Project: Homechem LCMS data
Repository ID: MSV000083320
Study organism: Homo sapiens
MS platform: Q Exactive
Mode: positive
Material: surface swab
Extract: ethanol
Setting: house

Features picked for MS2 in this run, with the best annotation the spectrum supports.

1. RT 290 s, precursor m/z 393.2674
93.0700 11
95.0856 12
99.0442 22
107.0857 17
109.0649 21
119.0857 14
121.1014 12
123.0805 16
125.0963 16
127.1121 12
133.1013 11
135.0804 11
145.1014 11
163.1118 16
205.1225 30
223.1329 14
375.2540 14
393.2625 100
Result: No confident match or formula.

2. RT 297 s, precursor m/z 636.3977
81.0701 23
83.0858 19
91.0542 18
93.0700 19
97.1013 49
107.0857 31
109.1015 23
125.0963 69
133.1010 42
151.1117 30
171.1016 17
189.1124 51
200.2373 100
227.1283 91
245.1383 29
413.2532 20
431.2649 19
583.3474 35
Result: Ion formula C31H58NO12+; adduct and structure open. Confidence 0.90.
Annotated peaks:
- 81.0701 C6H9+
- 83.0858 C6H11+
- 91.0542 C7H7+
- 93.0700 C7H9+
- 97.1013 C7H13+
- 107.0857 C8H11+
- 109.1015 C8H13+
- 125.0963 C8H13O+
- 133.1010 C10H13+
- 151.1117 C10H15O+
- 171.1016 C9H15O3+
- 189.1124 C9H17O4+
- 200.2373 C13H30N+
- 227.1283 C12H19O4+
- 245.1383 C12H21O5+
- 413.2532 C22H37O7+
- 431.2649 C22H39O8+
- 583.3474 C31H51O10+ loss of 2 H2O + NH3

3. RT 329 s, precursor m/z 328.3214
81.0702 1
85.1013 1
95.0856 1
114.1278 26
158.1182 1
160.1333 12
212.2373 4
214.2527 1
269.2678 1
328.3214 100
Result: Ion formula C20H42NO2+; adduct and structure open. Confidence 1.00.
Annotated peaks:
- 85.1013 C6H13+
- 114.1278 C7H16N+
- 160.1333 C8H18NO2+ loss of C12H24
- 212.2373 C14H30N+ loss of C6H12O2
- 214.2527 C14H32N+ loss of C6H10O2
- 328.3214 C20H42NO2+ (precursor)

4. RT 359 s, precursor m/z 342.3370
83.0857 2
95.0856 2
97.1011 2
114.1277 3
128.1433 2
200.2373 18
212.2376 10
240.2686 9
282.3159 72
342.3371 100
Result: Ion C21H44NO2+, likely [M+H]+ of C21H43NO2; structure open. Confidence 0.71.
Annotated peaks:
- 200.2373 C13H30N+ loss of C8H14O2
- 212.2376 C14H30N+ loss of C7H14O2
- 240.2686 C16H34N+ loss of C5H10O2
- 282.3159 C19H40N+ loss of C2H4O2
- 342.3371 C21H44NO2+ (precursor)

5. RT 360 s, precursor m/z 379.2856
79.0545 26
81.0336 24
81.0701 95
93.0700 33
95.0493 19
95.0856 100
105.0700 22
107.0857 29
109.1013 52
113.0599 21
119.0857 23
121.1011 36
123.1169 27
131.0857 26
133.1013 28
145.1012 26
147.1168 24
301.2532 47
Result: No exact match. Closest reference: MG 18:3 ([M+H]+ 353.2686), shifted by +26.0157 (+C2H2). 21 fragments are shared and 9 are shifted. So [M+H]+ of C23H38O4. The formula is firmer than the structure.
Annotated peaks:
- 79.0545 C6H7+
- 81.0701 C6H9+
- 93.0700 C7H9+
- 95.0856 C7H11+
- 105.0700 C8H9+
- 107.0857 C8H11+
- 109.1013 C8H13+
- 119.0857 C9H11+
- 121.1011 C9H13+
- 123.1169 C9H15+
- 131.0857 C10H11+
- 133.1013 C10H13+
- 145.1012 C11H13+
- 147.1168 C11H15+

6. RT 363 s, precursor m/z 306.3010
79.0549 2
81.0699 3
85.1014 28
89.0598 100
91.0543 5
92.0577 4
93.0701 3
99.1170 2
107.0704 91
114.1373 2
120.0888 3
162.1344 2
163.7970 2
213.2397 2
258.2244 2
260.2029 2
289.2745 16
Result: Ion C17H40NO3+, likely [M+NH4]+ of C17H36O3; structure open. Class: Organooxygen compounds. Confidence 0.92.
Annotated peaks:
- 85.1014 C6H13+
- 107.0704 C4H11O3+ loss of C13H29N
- 289.2745 C17H37O3+ loss of NH3
Ranked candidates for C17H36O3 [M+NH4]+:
- 2-(2-tridecoxyethoxy)ethanol, CCCCCCCCCCCCCOCCOCCO 16%
- 2-[2-(11-methyldodecoxy)ethoxy]ethanol, CC(C)CCCCCCCCCCOCCOCCO 8%
- CCC(C)CCCCCCCCCOCCOCCO (in silico) 3%
- none of these 73%

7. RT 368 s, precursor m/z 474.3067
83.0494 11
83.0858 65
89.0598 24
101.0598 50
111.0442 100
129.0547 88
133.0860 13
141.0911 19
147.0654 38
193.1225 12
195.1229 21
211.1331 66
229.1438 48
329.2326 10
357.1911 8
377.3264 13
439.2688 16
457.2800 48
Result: Ion C24H44NO8+, likely [M+NH4]+ of C24H40O8; structure open. Confidence 0.81.
Annotated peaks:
- 83.0494 C5H7O+
- 83.0858 C6H11+
- 89.0598 C4H9O2+
- 101.0598 C5H9O2+
- 111.0442 C6H7O2+
- 129.0547 C6H9O3+
- 133.0860 C6H13O3+
- 141.0911 C8H13O2+
- 147.0654 C6H11O4+
- 193.1225 C12H17O2+
- 195.1229 C8H19O5+
- 211.1331 C12H19O3+
- 229.1438 C12H21O4+
- 329.2326 C18H33O5+ loss of C6H11NO3
- 357.1911 C18H29O7+ loss of C6H15NO
- 439.2688 C24H39O7+ loss of H2O + NH3
- 457.2800 C24H41O8+ loss of NH3
Ranked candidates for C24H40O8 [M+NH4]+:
- O=C1CCCCC(=O)OCCCCCCOC(=O)CCCCC(=O)OCCCCCCO1 (in silico) 13%
- none of these 87%

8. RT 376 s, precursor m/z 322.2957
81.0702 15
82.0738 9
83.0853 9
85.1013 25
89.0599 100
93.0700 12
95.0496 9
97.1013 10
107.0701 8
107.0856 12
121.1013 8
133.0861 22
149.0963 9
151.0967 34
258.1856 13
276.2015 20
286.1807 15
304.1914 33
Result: Ion C17H40NO4+, likely [M+NH4]+ of C17H36O4; structure open. Confidence 0.95.
Annotated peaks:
- 81.0702 C6H9+
- 83.0853 C6H11+
- 85.1013 C6H13+
- 93.0700 C7H9+
- 95.0496 C6H7O+
- 97.1013 C7H13+
- 107.0701 C4H11O3+
- 107.0856 C8H11+
- 121.1013 C9H13+
- 151.0967 C6H15O4+ loss of C11H25N
Ranked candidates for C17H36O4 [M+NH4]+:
- 2-[2-(2-undecoxyethoxy)ethoxy]ethanol, CCCCCCCCCCCOCCOCCOCCO 52%
- 2-[2-[2-(8-methyldecoxy)ethoxy]ethoxy]ethanol, CCC(C)CCCCCCCOCCOCCOCCO 4%
- 2-[2-[2-(9-methyldecoxy)ethoxy]ethoxy]ethanol, CC(C)CCCCCCCCOCCOCCOCCO 4%
- none of these 40%

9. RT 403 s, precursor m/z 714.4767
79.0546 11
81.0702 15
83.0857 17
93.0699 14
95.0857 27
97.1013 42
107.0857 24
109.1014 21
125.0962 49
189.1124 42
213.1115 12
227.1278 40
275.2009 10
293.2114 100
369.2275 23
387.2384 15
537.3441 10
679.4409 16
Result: Ion C38H68NO11+, likely [M+NH4]+ of C38H64O11; structure open. Confidence 0.91.
Annotated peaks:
- 79.0546 C6H7+
- 81.0702 C6H9+
- 83.0857 C6H11+
- 93.0699 C7H9+
- 95.0857 C7H11+
- 97.1013 C7H13+
- 107.0857 C8H11+
- 109.1014 C8H13+
- 125.0962 C8H13O+
- 189.1124 C9H17O4+
- 213.1115 C11H17O4+
- 227.1278 C12H19O4+
- 275.2009 C18H27O2+
- 293.2114 C18H29O3+
- 369.2275 C20H33O6+
- 387.2384 C20H35O7+
- 537.3441 C30H49O8+ loss of C8H19NO3
- 679.4409 C38H63O10+ loss of H2O + NH3

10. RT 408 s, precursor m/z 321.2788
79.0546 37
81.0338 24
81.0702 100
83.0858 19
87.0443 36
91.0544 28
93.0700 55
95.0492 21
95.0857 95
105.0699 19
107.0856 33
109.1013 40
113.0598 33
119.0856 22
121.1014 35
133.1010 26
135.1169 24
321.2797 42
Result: Ion formula C21H37O2+; adduct and structure open. Confidence 1.00.
Annotated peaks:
- 79.0546 C6H7+
- 81.0338 C5H5O+
- 81.0702 C6H9+
- 83.0858 C6H11+
- 87.0443 C4H7O2+
- 91.0544 C7H7+
- 93.0700 C7H9+
- 95.0492 C6H7O+
- 95.0857 C7H11+
- 105.0699 C8H9+
- 107.0856 C8H11+
- 109.1013 C8H13+
- 113.0598 C6H9O2+
- 119.0856 C9H11+
- 121.1014 C9H13+
- 133.1010 C10H13+ loss of C11H24O2
- 135.1169 C10H15+ loss of C11H22O2
- 321.2797 C21H37O2+ (precursor)

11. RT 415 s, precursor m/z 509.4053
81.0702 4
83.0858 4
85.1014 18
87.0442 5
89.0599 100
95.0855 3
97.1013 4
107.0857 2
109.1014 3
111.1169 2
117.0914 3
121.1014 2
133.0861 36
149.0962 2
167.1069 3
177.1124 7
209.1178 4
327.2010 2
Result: Ion formula C27H57O8+; adduct and structure open. Confidence 1.00.
Annotated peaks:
- 85.1014 C6H13+
- 87.0442 C4H7O2+

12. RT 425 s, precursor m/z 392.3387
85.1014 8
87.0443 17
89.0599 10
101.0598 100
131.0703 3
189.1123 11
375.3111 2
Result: Ion C21H46NO5+, likely [M+NH4]+ of C21H42O5; structure open. Confidence 0.97.
Annotated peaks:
- 85.1014 C6H13+
- 87.0443 C4H7O2+
- 101.0598 C5H9O2+
- 189.1123 C9H17O4+

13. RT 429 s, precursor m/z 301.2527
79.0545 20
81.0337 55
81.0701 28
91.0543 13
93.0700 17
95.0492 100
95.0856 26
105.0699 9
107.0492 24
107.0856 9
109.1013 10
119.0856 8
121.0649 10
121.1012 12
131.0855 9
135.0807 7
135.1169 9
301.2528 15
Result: Ion formula C21H33O+; adduct and structure open. Confidence 0.99.
Annotated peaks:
- 79.0545 C6H7+
- 81.0337 C5H5O+
- 81.0701 C6H9+
- 91.0543 C7H7+
- 93.0700 C7H9+
- 95.0492 C6H7O+
- 95.0856 C7H11+
- 105.0699 C8H9+ loss of C13H24O
- 107.0492 C7H7O+ loss of C14H26
- 107.0856 C8H11+ loss of C13H22O
- 109.1013 C8H13+ loss of C13H20O
- 119.0856 C9H11+ loss of C12H22O
- 121.0649 C8H9O+ loss of C13H24
- 121.1012 C9H13+ loss of C12H20O
- 131.0855 C10H11+ loss of C11H22O
- 135.1169 C10H15+ loss of C11H18O
- 301.2528 C21H33O+ (precursor)
Ranked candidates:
- 2-[(1E,8Z,11Z)-heptadeca-1,8,11-trienyl]furan, CCCCCC=CCC=CCCCCCC=Cc1ccco1 as [M+H]+ 44%
- 1,4-Epoxy-16-hydroxyheneicos-1,3,12,14-tetraene, CCCCCC(O)C=CC=CCCCCCCCc1ccco1 as [M+H-H2O]+ 9%
- none of these 47%

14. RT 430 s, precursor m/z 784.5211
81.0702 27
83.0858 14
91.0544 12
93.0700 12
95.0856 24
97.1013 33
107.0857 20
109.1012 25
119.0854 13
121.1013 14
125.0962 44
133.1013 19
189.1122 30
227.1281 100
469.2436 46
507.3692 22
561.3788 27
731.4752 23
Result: Ion C42H74NO12+, likely [M+NH4]+ of C42H70O12; structure open. Confidence 0.94.
Annotated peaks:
- 81.0702 C6H9+
- 83.0858 C6H11+
- 91.0544 C7H7+
- 93.0700 C7H9+
- 95.0856 C7H11+
- 97.1013 C7H13+
- 107.0857 C8H11+
- 109.1012 C8H13+
- 119.0854 C9H11+
- 121.1013 C9H13+
- 125.0962 C8H13O+
- 133.1013 C10H13+
- 189.1122 C9H17O4+
- 227.1281 C12H19O4+
- 469.2436 C24H37O9+
- 507.3692 C30H51O6+
- 561.3788 C33H53O7+
- 731.4752 C42H67O10+ loss of 2 H2O + NH3

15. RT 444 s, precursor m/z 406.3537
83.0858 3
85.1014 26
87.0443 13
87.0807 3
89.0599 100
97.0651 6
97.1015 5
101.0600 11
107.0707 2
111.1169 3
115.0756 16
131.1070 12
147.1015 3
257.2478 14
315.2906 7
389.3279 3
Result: Ion C22H48NO5+, likely [M+NH4]+ of C22H44O5; structure open. Confidence 0.97.
Annotated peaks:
- 85.1014 C6H13+
- 87.0443 C4H7O2+
- 97.0651 C6H9O+
- 97.1015 C7H13+
- 101.0600 C5H9O2+
- 115.0756 C6H11O2+
- 131.1070 C7H15O2+
- 257.2478 C16H33O2+ loss of C6H15NO3
- 315.2906 C19H39O3+ loss of C3H9NO2

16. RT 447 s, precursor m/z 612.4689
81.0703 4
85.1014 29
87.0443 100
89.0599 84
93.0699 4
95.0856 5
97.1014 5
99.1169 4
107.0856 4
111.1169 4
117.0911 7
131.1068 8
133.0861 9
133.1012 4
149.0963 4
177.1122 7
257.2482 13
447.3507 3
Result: Ion C31H66NO10+, likely [M+NH4]+ of C31H62O10; structure open. Confidence 0.95.
Annotated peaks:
- 85.1014 C6H13+
- 87.0443 C4H7O2+
- 89.0599 C4H9O2+
- 93.0699 C7H9+
- 95.0856 C7H11+
- 97.1014 C7H13+
- 117.0911 C6H13O2+
- 131.1068 C7H15O2+
- 133.0861 C6H13O3+
- 177.1122 C8H17O4+
- 257.2482 C16H33O2+

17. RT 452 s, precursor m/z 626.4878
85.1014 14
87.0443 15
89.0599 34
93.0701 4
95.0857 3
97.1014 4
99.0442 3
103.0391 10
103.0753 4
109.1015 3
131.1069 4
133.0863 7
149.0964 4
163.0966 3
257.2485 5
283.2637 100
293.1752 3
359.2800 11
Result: Ion C32H68NO10+, likely [M+NH4]+ of C32H64O10; structure open. Confidence 0.95.
Annotated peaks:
- 85.1014 C6H13+
- 87.0443 C4H7O2+
- 89.0599 C4H9O2+
- 97.1014 C7H13+
- 103.0391 C4H7O3+
- 133.0863 C6H13O3+
- 257.2485 C16H33O2+
- 283.2637 C18H35O2+
Ranked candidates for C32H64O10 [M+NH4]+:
- CCCCCCCCCCCCCCCC(=O)OCCOCCOCCOCCOCCOCCOCCOCCO 52%
- none of these 48%

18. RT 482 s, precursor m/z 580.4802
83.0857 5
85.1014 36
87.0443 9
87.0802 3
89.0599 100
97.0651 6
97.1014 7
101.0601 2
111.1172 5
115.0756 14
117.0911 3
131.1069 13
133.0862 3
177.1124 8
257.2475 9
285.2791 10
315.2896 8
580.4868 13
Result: Ion C31H66NO8+, likely [M+NH4]+ of C31H62O8; structure open. Confidence 0.91.
Annotated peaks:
- 83.0857 C6H11+
- 85.1014 C6H13+
- 87.0443 C4H7O2+
- 97.0651 C6H9O+
- 97.1014 C7H13+
- 111.1172 C8H15+
- 115.0756 C6H11O2+
- 131.1069 C7H15O2+
- 257.2475 C16H33O2+
- 285.2791 C18H37O2+
- 315.2896 C19H39O3+
Ranked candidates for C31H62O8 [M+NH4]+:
- C=CCOCCOCCOCCOCCOCCOCCOCCOCCCCCCCCCCCCCC (in silico) 16%
- none of these 84%

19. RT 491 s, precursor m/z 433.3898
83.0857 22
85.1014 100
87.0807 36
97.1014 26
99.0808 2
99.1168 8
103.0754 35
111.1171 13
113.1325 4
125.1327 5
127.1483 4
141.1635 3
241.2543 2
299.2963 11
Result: Tentative composition C25H53O5+. Confidence 0.54.
Annotated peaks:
- 83.0857 C6H11+
- 85.1014 C6H13+
- 87.0807 C5H11O+
- 97.1014 C7H13+
- 99.1168 C7H15+
- 103.0754 C5H11O2+
- 111.1171 C8H15+
- 113.1325 C8H17+
- 125.1327 C9H17+

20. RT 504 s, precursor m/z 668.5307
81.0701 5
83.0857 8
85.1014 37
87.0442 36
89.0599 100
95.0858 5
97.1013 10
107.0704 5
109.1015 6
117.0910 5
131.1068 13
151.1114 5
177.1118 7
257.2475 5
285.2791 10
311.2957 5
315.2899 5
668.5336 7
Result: Ion C35H74NO10+, likely [M+NH4]+ of C35H70O10; structure open. Confidence 0.93.
Annotated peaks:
- 81.0701 C6H9+
- 83.0857 C6H11+
- 85.1014 C6H13+
- 87.0442 C4H7O2+
- 95.0858 C7H11+
- 97.1013 C7H13+
- 107.0704 C4H11O3+
- 109.1015 C8H13+
- 117.0910 C6H13O2+
- 131.1068 C7H15O2+
- 151.1114 C10H15O+
- 257.2475 C16H33O2+
- 285.2791 C18H37O2+
- 311.2957 C20H39O2+
- 315.2899 C19H39O3+
- 668.5336 C35H74NO10+ (precursor)
Ranked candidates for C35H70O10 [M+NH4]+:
- C=CCOCCOCCOCCOCCOCCOCCOCCOCCOCCOCCCCCCCCCCCCCC (in silico) 16%
- none of these 84%

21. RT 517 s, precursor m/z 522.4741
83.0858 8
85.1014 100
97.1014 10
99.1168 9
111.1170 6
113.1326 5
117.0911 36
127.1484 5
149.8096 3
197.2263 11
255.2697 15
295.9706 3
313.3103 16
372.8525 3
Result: Ion C29H64NO6+, likely [M+NH4]+ of C29H60O6; structure open. Confidence 0.94.
Annotated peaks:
- 83.0858 C6H11+
- 85.1014 C6H13+
- 97.1014 C7H13+
- 99.1168 C7H15+
- 111.1170 C8H15+
- 113.1326 C8H17+
- 117.0911 C6H13O2+
- 127.1484 C9H19+
- 197.2263 C14H29+
Ranked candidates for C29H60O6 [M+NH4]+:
- CCCCCCCCCCCCCCOCC(C)OCC(C)OCC(C)OCC(C)OCC(C)O (in silico) 21%
- none of these 79%
